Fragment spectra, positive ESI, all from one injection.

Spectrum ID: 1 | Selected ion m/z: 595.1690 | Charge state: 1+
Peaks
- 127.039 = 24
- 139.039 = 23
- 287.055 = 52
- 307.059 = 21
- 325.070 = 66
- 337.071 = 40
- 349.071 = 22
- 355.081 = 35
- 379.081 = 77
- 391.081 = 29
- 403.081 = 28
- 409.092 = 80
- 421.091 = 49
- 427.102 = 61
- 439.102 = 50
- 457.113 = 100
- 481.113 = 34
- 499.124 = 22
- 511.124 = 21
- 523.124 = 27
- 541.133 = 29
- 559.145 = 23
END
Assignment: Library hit: Vicenin 2; C27H30O15; [M+H]+; O=c1cc(-c2ccc(O)cc2)oc2c(C3OC(CO)C(O)C(O)C3O)c(O)c(C3OC(CO)C(O)C(O)C3O)c(O)c12. Compound class: Flavonoids. Retention time: 3.9 min.
Peaks: 559.145 = C27H27O13+; 541.133 = C27H25O12+; 523.124 = C27H23O11+; 511.124 = C26H23O11+; 499.124 = C25H23O11+; 481.113 = C25H21O10+; 457.113 = C23H21O10+; 427.102 = C22H19O9+; 355.081 = C19H15O7+; 337.071 = C19H13O6+; 325.070 = C18H13O6+; 307.059 = C18H11O5+; 287.055 = C15H11O6+

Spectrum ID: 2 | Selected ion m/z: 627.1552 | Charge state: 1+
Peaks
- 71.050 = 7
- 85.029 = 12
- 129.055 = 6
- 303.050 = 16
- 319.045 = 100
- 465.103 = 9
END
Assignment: C27H31O17+; most likely C27H30O17 as [M+H]+. No structure assigned. Class: Flavonoids. Retention time: 3.9 min.
Peaks: 465.103 = C21H21O12+; 319.045 = C15H11O8+; 303.050 = C15H11O7+; 129.055 = C6H9O3+; 85.029 = C4H5O2+; 71.050 = C4H7O+

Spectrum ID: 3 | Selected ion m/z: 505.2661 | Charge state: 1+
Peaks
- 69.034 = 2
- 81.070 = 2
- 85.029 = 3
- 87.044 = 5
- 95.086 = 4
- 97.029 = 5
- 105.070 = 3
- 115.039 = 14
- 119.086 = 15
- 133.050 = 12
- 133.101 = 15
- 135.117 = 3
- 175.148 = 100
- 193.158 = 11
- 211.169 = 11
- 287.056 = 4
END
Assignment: Composition C24H41O11+; not identified further. Retention time: 4.4 min.
Peaks: 211.169 = C13H23O2+; 193.158 = C13H21O+; 175.148 = C13H19+; 133.101 = C10H13+; 133.050 = C5H9O4+; 119.086 = C9H11+; 115.039 = C5H7O3+; 97.029 = C5H5O2+; 87.044 = C4H7O2+

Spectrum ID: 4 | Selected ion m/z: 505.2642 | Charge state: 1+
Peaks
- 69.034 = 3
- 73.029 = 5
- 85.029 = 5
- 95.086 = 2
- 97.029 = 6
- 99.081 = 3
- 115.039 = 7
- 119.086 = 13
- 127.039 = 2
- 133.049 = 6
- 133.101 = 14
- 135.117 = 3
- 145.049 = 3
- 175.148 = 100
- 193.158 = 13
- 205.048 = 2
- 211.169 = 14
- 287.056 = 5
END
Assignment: Composition C24H41O11+; not identified further. Retention time: 4.4 min.
Peaks: 211.169 = C13H23O2+; 193.158 = C13H21O+; 175.148 = C13H19+; 133.101 = C10H13+; 133.049 = C5H9O4+; 119.086 = C9H11+; 115.039 = C5H7O3+; 97.029 = C5H5O2+; 85.029 = C4H5O2+; 73.029 = C3H5O2+

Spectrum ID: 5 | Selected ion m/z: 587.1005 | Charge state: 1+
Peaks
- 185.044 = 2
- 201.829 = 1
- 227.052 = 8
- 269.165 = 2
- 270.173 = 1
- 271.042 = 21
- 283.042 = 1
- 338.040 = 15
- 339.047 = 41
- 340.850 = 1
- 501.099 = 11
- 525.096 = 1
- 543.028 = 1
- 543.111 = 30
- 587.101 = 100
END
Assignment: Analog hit: Quercetin 3-O-malonylglucoside | O=C(O)CC(=O)OCC1OC(Oc2c(-c3ccc(O)c(O)c3)oc3cc(O)cc(O)c3c2=O)C(O)C(O)C1O | [M+Na]+ | delta +14.0157 | +CH2. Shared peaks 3, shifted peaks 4. Ion C25H24NaO15+, neutral C25H24O15. The link is tentative. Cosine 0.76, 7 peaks. Retention time: 5.1 min.
Peaks: 587.101 = precursor; 543.111 = C24H24NaO13+; 501.099 = C22H22NaO12+; 339.047 = C16H12NaO7+; 338.040 = C16H11NaO7+•; 271.042 = C9H12NaO8+; 227.052 = C8H12NaO6+

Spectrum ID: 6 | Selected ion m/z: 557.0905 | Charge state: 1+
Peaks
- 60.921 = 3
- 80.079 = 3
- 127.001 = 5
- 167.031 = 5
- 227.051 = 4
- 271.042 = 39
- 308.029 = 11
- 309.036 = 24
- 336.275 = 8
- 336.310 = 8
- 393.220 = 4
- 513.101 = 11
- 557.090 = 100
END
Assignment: C24H22NaO14+; most likely C24H22O14 as [M+Na]+. No structure assigned. Class: Flavonoids. Retention time: 5.2 min.
Possible structures for C24H22O14 [M+Na]+ (probability): UNII-Y21Y84KXUM, O=C(O)CC(=O)OCC1OC(Oc2c(-c3ccc(O)cc3)oc3cc(O)cc(O)c3c2=O)C(O)C(O)C1O, p=0.49; O=C(O)CC(=O)OC1C(O)C(CO)OC(Oc2c(-c3ccc(O)cc3)oc3cc(O)cc(O)c3c2=O)C1O, p=0.13; O=C(O)CC(=O)OC1C(CO)OC(Oc2c(-c3ccc(O)cc3)oc3cc(O)cc(O)c3c2=O)C(O)C1O, p=0.11; none of these, p=0.27
Peaks: 557.090 = precursor; 513.101 = C23H22NaO12+; 309.036 = C15H10NaO6+; 308.029 = C15H9NaO6+•; 271.042 = C9H12NaO8+; 167.031 = C6H8NaO4+; 127.001 = C3H4NaO4+

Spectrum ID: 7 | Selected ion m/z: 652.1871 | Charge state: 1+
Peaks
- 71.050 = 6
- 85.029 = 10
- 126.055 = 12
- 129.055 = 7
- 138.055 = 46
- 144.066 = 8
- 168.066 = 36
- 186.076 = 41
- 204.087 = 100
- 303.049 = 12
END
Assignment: Composition C29H34NO16+; not identified further. Class: Flavonoids. Retention time: 4.6 min.
Peaks: 303.049 = C15H11O7+; 204.087 = C8H14NO5+; 186.076 = C8H12NO4+; 168.066 = C8H10NO3+; 144.066 = C6H10NO3+; 138.055 = C7H8NO2+; 129.055 = C6H9O3+; 126.055 = C6H8NO2+; 85.029 = C4H5O2+; 71.050 = C4H7O+

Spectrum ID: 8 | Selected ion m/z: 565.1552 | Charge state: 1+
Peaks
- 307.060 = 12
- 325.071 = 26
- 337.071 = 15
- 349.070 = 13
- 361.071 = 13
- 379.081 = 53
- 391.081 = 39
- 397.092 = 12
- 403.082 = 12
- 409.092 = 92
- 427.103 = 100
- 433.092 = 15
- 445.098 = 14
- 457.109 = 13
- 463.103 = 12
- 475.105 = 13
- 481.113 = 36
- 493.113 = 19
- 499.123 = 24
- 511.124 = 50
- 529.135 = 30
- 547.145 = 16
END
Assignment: C26H28O14, seen as [M+H]+. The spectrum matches Isoschaftoside, O=c1cc(-c2ccc(O)cc2)oc2c(C3OC(CO)C(O)C(O)C3O)c(O)c(C3OCC(O)C(O)C3O)c(O)c12 (MSI level 2). Ambiguous: Schaftoside (O=c1cc(-c2ccc(O)cc2)oc2c(C3OCC(O)C(O)C3O)c(O)c(C3OC(CO)C(O)C(O)C3O)c(O)c12) fits too. (Phenylpropanoids and polyketides > Flavonoids). Retention time: 4.1 min.
Peaks: 529.135 = C26H25O12+; 511.124 = C26H23O11+; 499.123 = C25H23O11+; 493.113 = C26H21O10+; 481.113 = C25H21O10+; 475.105 = C26H19O9+; 463.103 = C25H19O9+; 445.098 = C18H21O13+; 433.092 = C24H17O8+; 427.103 = C22H19O9+; 403.082 = C23H15O7+; 397.092 = C21H17O8+; 337.071 = C19H13O6+; 325.071 = C18H13O6+; 307.060 = C18H11O5+

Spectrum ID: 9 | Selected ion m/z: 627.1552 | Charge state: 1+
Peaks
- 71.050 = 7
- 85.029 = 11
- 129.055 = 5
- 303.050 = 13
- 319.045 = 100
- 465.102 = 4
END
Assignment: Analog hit: Sinocrassoside C1 | CC1OC(Oc2cc(O)c3c(=O)c(OC4OC(CO)C(O)C(O)C4O)c(-c4ccc(O)cc4)oc3c2O)C(O)C(O)C1O | [M+H]+ | delta +15.9949 | +O. (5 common, 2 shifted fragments) Formula C27H30O17, [M+H]+. Most simply an extra oxygen (hydroxylated or oxidized form), position undetermined. Treat the relationship as a lead only. Retention time: 4.0 min.
Peaks: 465.102 = C21H21O12+; 319.045 = C15H11O8+; 303.050 = C15H11O7+; 129.055 = C6H9O3+; 85.029 = C4H5O2+; 71.050 = C4H7O+

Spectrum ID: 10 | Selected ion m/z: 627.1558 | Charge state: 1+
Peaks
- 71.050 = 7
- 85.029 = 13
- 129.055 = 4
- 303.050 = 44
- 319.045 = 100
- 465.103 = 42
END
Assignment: Level 3: related to the [M+H]+ ion of Sinocrassoside C1, CC1OC(Oc2cc(O)c3c(=O)c(OC4OC(CO)C(O)C(O)C4O)c(-c4ccc(O)cc4)oc3c2O)C(O)C(O)C1O, with +O (+15.9949 Da). (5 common, 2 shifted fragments) Formula C27H30O17, [M+H]+. Likely change: an extra oxygen (hydroxylated or oxidized form). Treat the relationship as a lead only. Retention time: 3.9 min.
Peaks: 465.103 = C21H21O12+; 319.045 = C15H11O8+; 303.050 = C15H11O7+; 129.055 = C6H9O3+; 85.029 = C4H5O2+; 71.050 = C4H7O+

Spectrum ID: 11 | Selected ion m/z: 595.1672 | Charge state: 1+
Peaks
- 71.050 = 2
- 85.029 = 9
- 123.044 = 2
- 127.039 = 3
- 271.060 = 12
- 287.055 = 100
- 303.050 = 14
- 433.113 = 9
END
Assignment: [M+H]+, C27H30O15, CC1OC(Oc2cc(O)c3c(=O)c(OC4OC(CO)C(O)C(O)C4O)c(-c4ccc(O)cc4)oc3c2)C(O)C(O)C1O, Kaempferol-3-O-glucoside-7-O-rhamnoside [level 2] Could also be Luteolin 7-rutinoside (CC1OC(OCC2OC(Oc3cc(O)c4c(=O)cc(-c5ccc(O)c(O)c5)oc4c3)C(O)C(O)C2O)C(O)C(O)C1O). Belongs to Flavonoids. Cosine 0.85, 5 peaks. Retention time: 4.0 min.
Peaks: 433.113 = C21H21O10+; 287.055 = C15H11O6+; 127.039 = C6H7O3+; 85.029 = C4H5O2+

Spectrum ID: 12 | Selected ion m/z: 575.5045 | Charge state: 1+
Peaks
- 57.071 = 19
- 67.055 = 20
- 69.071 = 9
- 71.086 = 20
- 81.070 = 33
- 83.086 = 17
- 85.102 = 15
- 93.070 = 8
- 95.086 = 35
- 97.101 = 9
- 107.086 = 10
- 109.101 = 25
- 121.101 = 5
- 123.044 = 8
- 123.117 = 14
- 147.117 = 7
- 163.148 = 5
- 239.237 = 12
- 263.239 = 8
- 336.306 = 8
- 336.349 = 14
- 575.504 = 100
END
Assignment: C37H67O4+; most likely C37H68O5 as [M+H-H2O]+. No structure assigned. Class: Glycerolipids. Retention time: 6.0 min.
Peaks: 575.504 = precursor; 239.237 = C16H31O+; 163.148 = C12H19+; 147.117 = C11H15+; 123.117 = C9H15+; 123.044 = C7H7O2+; 121.101 = C9H13+; 109.101 = C8H13+; 107.086 = C8H11+; 97.101 = C7H13+; 95.086 = C7H11+; 93.070 = C7H9+; 85.102 = C6H13+; 83.086 = C6H11+; 81.070 = C6H9+; 71.086 = C5H11+; 69.071 = C5H9+; 67.055 = C5H7+; 57.071 = C4H9+

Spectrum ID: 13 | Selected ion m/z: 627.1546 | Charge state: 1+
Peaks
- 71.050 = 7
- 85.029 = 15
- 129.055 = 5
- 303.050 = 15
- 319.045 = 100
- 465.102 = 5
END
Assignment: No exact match. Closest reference: Sinocrassoside C1, CC1OC(Oc2cc(O)c3c(=O)c(OC4OC(CO)C(O)C(O)C4O)c(-c4ccc(O)cc4)oc3c2O)C(O)C(O)C1O ([M+H]+ 611.1607), shifted by +15.9949 (+O). (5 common, 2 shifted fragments) Formula C27H30O17, [M+H]+. Likely change: an extra oxygen (hydroxylated or oxidized form). Treat the relationship as a lead only. Retention time: 4.0 min.
Peaks: 465.102 = C21H21O12+; 319.045 = C15H11O8+; 303.050 = C15H11O7+; 129.055 = C6H9O3+; 85.029 = C4H5O2+; 71.050 = C4H7O+

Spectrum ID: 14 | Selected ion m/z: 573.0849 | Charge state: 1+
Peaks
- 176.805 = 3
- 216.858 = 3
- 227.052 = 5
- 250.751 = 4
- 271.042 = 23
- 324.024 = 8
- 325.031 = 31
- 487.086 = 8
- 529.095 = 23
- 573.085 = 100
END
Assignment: Level 3: C24H22O15 | [M+Na]+ | Quercetin 3-O-malonylglucoside or isomer | O=C(O)CC(=O)OCC1OC(Oc2c(-c3ccc(O)c(O)c3)oc3cc(O)cc(O)c3c2=O)C(O)C(O)C1O. (Flavonoids). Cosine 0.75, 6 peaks. Retention time: 4.8 min.
Peaks: 573.085 = precursor; 529.095 = C23H22NaO13+; 487.086 = C21H20NaO12+; 325.031 = C15H10NaO7+; 324.024 = C15H9NaO7+•; 271.042 = C9H12NaO8+; 227.052 = C8H12NaO6+

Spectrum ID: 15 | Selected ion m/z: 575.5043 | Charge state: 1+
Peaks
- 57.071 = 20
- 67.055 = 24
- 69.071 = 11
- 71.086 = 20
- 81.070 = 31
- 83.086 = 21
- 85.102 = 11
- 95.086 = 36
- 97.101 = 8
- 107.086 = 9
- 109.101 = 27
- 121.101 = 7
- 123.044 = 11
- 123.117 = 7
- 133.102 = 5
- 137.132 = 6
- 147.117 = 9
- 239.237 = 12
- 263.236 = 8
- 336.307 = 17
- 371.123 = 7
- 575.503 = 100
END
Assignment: C37H67O4+; most likely C37H68O5 as [M+H-H2O]+. No structure assigned. Class: Glycerolipids. Retention time: 6.0 min.
Peaks: 575.503 = precursor; 263.236 = C18H31O+; 239.237 = C16H31O+; 147.117 = C11H15+; 137.132 = C10H17+; 133.102 = C10H13+; 123.117 = C9H15+; 123.044 = C7H7O2+; 121.101 = C9H13+; 109.101 = C8H13+; 107.086 = C8H11+; 97.101 = C7H13+; 95.086 = C7H11+; 85.102 = C6H13+; 83.086 = C6H11+; 81.070 = C6H9+; 71.086 = C5H11+; 69.071 = C5H9+; 67.055 = C5H7+; 57.071 = C4H9+

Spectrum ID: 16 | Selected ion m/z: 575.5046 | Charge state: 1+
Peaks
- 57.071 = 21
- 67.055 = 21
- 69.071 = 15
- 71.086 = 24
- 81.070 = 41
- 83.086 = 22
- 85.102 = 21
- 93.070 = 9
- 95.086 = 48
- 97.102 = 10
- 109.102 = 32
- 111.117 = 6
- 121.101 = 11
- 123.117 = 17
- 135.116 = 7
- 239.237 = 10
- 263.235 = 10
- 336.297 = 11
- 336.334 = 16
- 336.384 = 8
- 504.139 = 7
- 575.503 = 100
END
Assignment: C37H67O4+; most likely C37H68O5 as [M+H-H2O]+. No structure assigned. Class: Glycerolipids. Retention time: 5.9 min.
Peaks: 575.503 = precursor; 239.237 = C16H31O+; 135.116 = C10H15+; 123.117 = C9H15+; 121.101 = C9H13+; 111.117 = C8H15+; 109.102 = C8H13+; 97.102 = C7H13+; 95.086 = C7H11+; 93.070 = C7H9+; 85.102 = C6H13+; 83.086 = C6H11+; 81.070 = C6H9+; 71.086 = C5H11+; 69.071 = C5H9+; 67.055 = C5H7+; 57.071 = C4H9+

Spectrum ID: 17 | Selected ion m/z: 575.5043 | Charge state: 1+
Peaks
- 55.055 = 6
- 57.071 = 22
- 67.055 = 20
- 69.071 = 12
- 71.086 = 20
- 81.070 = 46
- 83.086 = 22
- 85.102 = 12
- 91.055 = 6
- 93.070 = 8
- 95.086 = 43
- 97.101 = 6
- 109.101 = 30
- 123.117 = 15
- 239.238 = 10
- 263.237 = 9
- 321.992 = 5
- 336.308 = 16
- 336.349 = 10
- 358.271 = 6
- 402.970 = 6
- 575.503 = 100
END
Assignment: C37H67O4+; most likely C37H68O5 as [M+H-H2O]+. No structure assigned. Class: Glycerolipids. Retention time: 6.0 min.
Peaks: 575.503 = precursor; 263.237 = C18H31O+; 239.238 = C16H31O+; 123.117 = C9H15+; 109.101 = C8H13+; 97.101 = C7H13+; 95.086 = C7H11+; 93.070 = C7H9+; 91.055 = C7H7+; 85.102 = C6H13+; 83.086 = C6H11+; 81.070 = C6H9+; 71.086 = C5H11+; 69.071 = C5H9+; 67.055 = C5H7+; 57.071 = C4H9+; 55.055 = C4H7+

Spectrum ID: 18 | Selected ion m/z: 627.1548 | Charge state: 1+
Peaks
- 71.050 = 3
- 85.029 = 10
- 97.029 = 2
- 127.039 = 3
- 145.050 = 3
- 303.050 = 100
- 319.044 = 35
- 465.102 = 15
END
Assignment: C27H31O17+; most likely C27H30O17 as [M+H]+. No structure assigned. Class: Flavonoids. Retention time: 4.2 min.
Peaks: 465.102 = C21H21O12+; 319.044 = C15H11O8+; 303.050 = C15H11O7+; 85.029 = C4H5O2+

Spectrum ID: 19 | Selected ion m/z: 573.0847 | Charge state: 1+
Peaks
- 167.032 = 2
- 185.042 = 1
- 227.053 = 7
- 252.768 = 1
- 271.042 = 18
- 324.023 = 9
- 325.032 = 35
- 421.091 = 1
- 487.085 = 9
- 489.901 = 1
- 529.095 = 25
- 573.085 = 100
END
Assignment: Tentative: Quercetin 3-O-malonylglucoside (C24H22O15, [M+Na]+), O=C(O)CC(=O)OCC1OC(Oc2c(-c3ccc(O)c(O)c3)oc3cc(O)cc(O)c3c2=O)C(O)C(O)C1O, or a close isomer. (Phenylpropanoids and polyketides > Flavonoids). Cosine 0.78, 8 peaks. Retention time: 4.8 min.
Peaks: 573.085 = precursor; 529.095 = C23H22NaO13+; 487.085 = C21H20NaO12+; 325.032 = C15H10NaO7+; 324.023 = C15H9NaO7+•; 271.042 = C9H12NaO8+; 227.053 = C8H12NaO6+; 185.042 = C6H10NaO5+; 167.032 = C6H8NaO4+

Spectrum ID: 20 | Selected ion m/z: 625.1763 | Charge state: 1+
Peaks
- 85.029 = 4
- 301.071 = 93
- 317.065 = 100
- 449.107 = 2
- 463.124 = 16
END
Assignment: Composition C28H33O16+; not identified further. Retention time: 4.1 min.
Peaks: 463.124 = C22H23O11+; 317.065 = C16H13O7+; 301.071 = C16H13O6+

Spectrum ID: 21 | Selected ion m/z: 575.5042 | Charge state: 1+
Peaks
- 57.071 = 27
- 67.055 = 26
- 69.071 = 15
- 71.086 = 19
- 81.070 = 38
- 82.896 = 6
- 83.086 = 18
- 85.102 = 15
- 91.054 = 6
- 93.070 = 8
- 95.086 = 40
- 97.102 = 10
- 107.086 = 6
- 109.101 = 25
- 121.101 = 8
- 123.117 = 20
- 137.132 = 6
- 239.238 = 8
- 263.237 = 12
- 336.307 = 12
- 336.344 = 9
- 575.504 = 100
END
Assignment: C37H67O4+; most likely C37H68O5 as [M+H-H2O]+. No structure assigned. Class: Glycerolipids. Retention time: 5.9 min.
Peaks: 575.504 = precursor; 263.237 = C18H31O+; 239.238 = C16H31O+; 137.132 = C10H17+; 123.117 = C9H15+; 121.101 = C9H13+; 109.101 = C8H13+; 107.086 = C8H11+; 97.102 = C7H13+; 95.086 = C7H11+; 93.070 = C7H9+; 91.054 = C7H7+; 85.102 = C6H13+; 83.086 = C6H11+; 81.070 = C6H9+; 71.086 = C5H11+; 69.071 = C5H9+; 67.055 = C5H7+; 57.071 = C4H9+

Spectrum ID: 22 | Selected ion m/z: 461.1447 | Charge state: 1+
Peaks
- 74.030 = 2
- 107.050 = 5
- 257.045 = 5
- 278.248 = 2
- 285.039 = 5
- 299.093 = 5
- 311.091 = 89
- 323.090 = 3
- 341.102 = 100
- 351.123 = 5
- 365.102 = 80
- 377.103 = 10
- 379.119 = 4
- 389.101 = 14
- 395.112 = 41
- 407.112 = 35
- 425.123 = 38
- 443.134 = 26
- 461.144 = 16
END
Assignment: Composition C23H25O10+; not identified further. Retention time: 4.9 min.
Peaks: 461.144 = precursor; 443.134 = C23H23O9+; 425.123 = C23H21O8+; 407.112 = C23H19O7+; 395.112 = C22H19O7+; 389.101 = C23H17O6+; 377.103 = C22H17O6+; 365.102 = C21H17O6+; 351.123 = C21H19O5+; 341.102 = C19H17O6+; 311.091 = C18H15O5+; 299.093 = C17H15O5+; 285.039 = C15H9O6+; 257.045 = C14H9O5+; 107.050 = C7H7O+

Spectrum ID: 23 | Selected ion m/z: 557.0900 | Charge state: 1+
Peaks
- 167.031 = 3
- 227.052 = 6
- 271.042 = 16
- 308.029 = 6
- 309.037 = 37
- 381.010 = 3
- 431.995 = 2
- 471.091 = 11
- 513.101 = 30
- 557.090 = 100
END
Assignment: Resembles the [M+Na]+ spectrum of Quercetin 3-O-malonylglucoside (O=C(O)CC(=O)OCC1OC(Oc2c(-c3ccc(O)c(O)c3)oc3cc(O)cc(O)c3c2=O)C(O)C(O)C1O, m/z 573.0851); the precursor differs by -O. 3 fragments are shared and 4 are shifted. Likely C24H22O14, observed as [M+Na]+. The formula is firmer than the structure. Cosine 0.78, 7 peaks. Retention time: 5.1 min.
Peaks: 557.090 = precursor; 513.101 = C23H22NaO12+; 471.091 = C21H20NaO11+; 309.037 = C15H10NaO6+; 308.029 = C15H9NaO6+•; 271.042 = C9H12NaO8+; 227.052 = C8H12NaO6+; 167.031 = C6H8NaO4+

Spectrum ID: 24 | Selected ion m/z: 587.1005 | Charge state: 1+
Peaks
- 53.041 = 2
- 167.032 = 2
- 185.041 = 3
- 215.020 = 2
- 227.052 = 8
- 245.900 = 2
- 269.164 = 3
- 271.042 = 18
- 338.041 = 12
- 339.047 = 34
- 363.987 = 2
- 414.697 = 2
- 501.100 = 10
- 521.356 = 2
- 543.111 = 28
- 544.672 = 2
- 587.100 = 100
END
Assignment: C25H24NaO15+; most likely C25H24O15 as [M+Na]+. No structure assigned. Class: Flavonoids. Retention time: 5.1 min.
Possible structures for C25H24O15 [M+Na]+ (probability): Isorhamnetin 3-(6''-malonylglucoside), COc1cc(-c2oc3cc(O)cc(O)c3c(=O)c2OC2OC(COC(=O)CC(=O)O)C(O)C(O)C2O)ccc1O, p=0.23; COc1cc(O)c2c(=O)c(OC3OC(COC(=O)CC(=O)O)C(O)C(O)C3O)c(-c3ccc(O)c(O)c3)oc2c1 (in silico), p=0.09; COc1ccc(-c2oc3cc(O)cc(O)c3c(=O)c2OC2OC(COC(=O)CC(=O)O)C(O)C(O)C2O)cc1O (in silico), p=0.03; none of these, p=0.65
Peaks: 587.100 = precursor; 543.111 = C24H24NaO13+; 501.100 = C22H22NaO12+; 339.047 = C16H12NaO7+; 271.042 = C9H12NaO8+; 227.052 = C8H12NaO6+; 215.020 = C8H7O7+; 185.041 = C6H10NaO5+; 167.032 = C6H8NaO4+

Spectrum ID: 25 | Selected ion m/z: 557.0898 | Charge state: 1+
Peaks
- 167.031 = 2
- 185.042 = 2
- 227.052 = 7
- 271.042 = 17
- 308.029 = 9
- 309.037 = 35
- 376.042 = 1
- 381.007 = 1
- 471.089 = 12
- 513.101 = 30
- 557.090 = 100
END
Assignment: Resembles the [M+Na]+ spectrum of Quercetin 3-O-malonylglucoside (O=C(O)CC(=O)OCC1OC(Oc2c(-c3ccc(O)c(O)c3)oc3cc(O)cc(O)c3c2=O)C(O)C(O)C1O, m/z 573.0851); the precursor differs by -O. 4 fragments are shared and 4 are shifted. So [M+Na]+ of C24H22O14. Treat the relationship as a lead only. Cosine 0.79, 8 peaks. Retention time: 5.1 min.
Peaks: 557.090 = precursor; 513.101 = C23H22NaO12+; 471.089 = C21H20NaO11+; 309.037 = C15H10NaO6+; 308.029 = C15H9NaO6+•; 271.042 = C9H12NaO8+; 227.052 = C8H12NaO6+; 185.042 = C6H10NaO5+; 167.031 = C6H8NaO4+

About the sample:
Organism or sample type: Robinia hispida
Acquired on: Orbitrap Fusion
Setting: botanical garden, adult live plants
Study: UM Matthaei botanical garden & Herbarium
